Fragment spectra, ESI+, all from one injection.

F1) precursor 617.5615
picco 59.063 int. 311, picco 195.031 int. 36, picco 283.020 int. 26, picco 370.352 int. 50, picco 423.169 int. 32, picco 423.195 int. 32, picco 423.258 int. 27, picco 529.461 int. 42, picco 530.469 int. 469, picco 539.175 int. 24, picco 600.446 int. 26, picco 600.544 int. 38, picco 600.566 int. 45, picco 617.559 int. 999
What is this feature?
Composition C39H73N2O3+; not identified further. This ion alone may not settle the call. Retention time: 530 s.
Assigned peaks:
529.461 C35H61O3+ (C4H12N2 lost)
530.469 C35H62O3+•
617.559 C39H73N2O3+ precursor

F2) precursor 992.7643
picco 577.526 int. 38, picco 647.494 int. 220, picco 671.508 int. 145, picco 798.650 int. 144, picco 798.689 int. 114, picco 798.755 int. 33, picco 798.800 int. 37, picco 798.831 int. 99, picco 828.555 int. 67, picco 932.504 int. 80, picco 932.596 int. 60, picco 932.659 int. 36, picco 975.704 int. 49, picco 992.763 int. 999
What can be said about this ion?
Composition C65H102NO6+; not identified further. Retention time: 595 s.
Assigned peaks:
647.494 C42H65NO4+•
798.650 C57H84NO+
798.689 C58H88N+
992.763 C65H102NO6+ precursor

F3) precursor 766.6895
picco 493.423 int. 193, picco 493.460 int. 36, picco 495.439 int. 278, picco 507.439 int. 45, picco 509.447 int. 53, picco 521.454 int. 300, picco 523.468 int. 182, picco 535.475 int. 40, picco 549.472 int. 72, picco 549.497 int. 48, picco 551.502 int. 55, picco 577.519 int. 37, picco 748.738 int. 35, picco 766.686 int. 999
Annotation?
Composition C47H92NO6+; not identified further. Retention time: 596 s.
Assigned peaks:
493.423 C31H57O4+
493.460 C32H61O3+
495.439 C31H59O4+
507.439 C32H59O4+
521.454 C33H61O4+
535.475 C34H63O4+
549.472 C34H63NO4+•
551.502 C35H67O4+
577.519 C37H69O4+
766.686 C47H92NO6+ precursor

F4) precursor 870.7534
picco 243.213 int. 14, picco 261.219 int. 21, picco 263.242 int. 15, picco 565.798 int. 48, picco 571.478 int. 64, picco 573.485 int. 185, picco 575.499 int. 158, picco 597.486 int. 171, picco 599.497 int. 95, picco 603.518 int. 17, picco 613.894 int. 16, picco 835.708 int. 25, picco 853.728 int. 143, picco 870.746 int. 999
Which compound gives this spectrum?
Formula only (level 4): ion C55H100NO6+; adduct uncertain. Retention time: 607 s.
Assigned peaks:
573.485 C37H65O4+
597.486 C39H65O4+
853.728 C55H97O6+ (NH3 lost)
870.746 C55H100NO6+ precursor

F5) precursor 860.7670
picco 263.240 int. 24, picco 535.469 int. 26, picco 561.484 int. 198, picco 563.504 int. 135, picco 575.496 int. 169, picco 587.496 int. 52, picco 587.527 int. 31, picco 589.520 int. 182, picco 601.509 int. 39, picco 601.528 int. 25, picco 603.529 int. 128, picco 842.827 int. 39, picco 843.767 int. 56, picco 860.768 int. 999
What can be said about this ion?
Composition C54H102NO6+; not identified further. Class: Glycerolipids. Retention time: 624 s.
Assigned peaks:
535.469 C34H63O4+
561.484 C36H65O4+
563.504 C36H67O4+
589.520 C38H69O4+
601.509 C38H67NO4+•
843.767 C54H101NO5+•
860.768 C54H102NO6+ precursor

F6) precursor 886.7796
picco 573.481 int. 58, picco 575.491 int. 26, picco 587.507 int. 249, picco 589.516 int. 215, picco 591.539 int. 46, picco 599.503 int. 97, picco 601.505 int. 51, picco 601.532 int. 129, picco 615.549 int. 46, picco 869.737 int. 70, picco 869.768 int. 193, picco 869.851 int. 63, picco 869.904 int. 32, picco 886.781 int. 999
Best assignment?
Composition C56H104NO6+; not identified further. Retention time: 625 s.
Assigned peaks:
575.491 C36H65NO4+•
587.507 C38H67O4+
589.516 C38H69O4+
591.539 C38H71O4+
599.503 C39H67O4+
601.505 C38H67NO4+•
886.781 C56H104NO6+ precursor

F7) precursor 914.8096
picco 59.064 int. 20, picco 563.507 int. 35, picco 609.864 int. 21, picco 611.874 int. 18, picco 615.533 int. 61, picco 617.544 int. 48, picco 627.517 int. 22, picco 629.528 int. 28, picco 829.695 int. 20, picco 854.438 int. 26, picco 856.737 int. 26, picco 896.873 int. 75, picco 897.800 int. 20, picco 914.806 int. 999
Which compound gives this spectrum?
Level 4: C58H108NO6+. Retention time: 641 s.
Assigned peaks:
563.507 C36H67O4+
615.533 C40H71O4+
856.737 C54H98NO6+ (C4H10 lost)
914.806 C58H108NO6+ precursor

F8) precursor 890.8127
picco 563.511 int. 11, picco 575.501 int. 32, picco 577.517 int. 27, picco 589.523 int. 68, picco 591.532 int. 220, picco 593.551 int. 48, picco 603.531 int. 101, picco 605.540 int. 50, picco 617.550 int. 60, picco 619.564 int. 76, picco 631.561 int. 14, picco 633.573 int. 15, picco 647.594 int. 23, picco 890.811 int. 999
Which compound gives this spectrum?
Composition C56H108NO6+; not identified further. Retention time: 650 s.
Assigned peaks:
575.501 C37H67O4+
577.517 C37H69O4+
589.523 C38H69O4+
591.532 C38H71O4+
593.551 C38H73O4+
603.531 C39H71O4+
605.540 C38H71NO4+•
617.550 C40H73O4+
619.564 C40H75O4+
647.594 C42H79O4+
890.811 C56H108NO6+ precursor

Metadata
Species: Mus musculus
Health: control
Material: Retina
Genotype: db/m control
Method: positive ion mode
Study: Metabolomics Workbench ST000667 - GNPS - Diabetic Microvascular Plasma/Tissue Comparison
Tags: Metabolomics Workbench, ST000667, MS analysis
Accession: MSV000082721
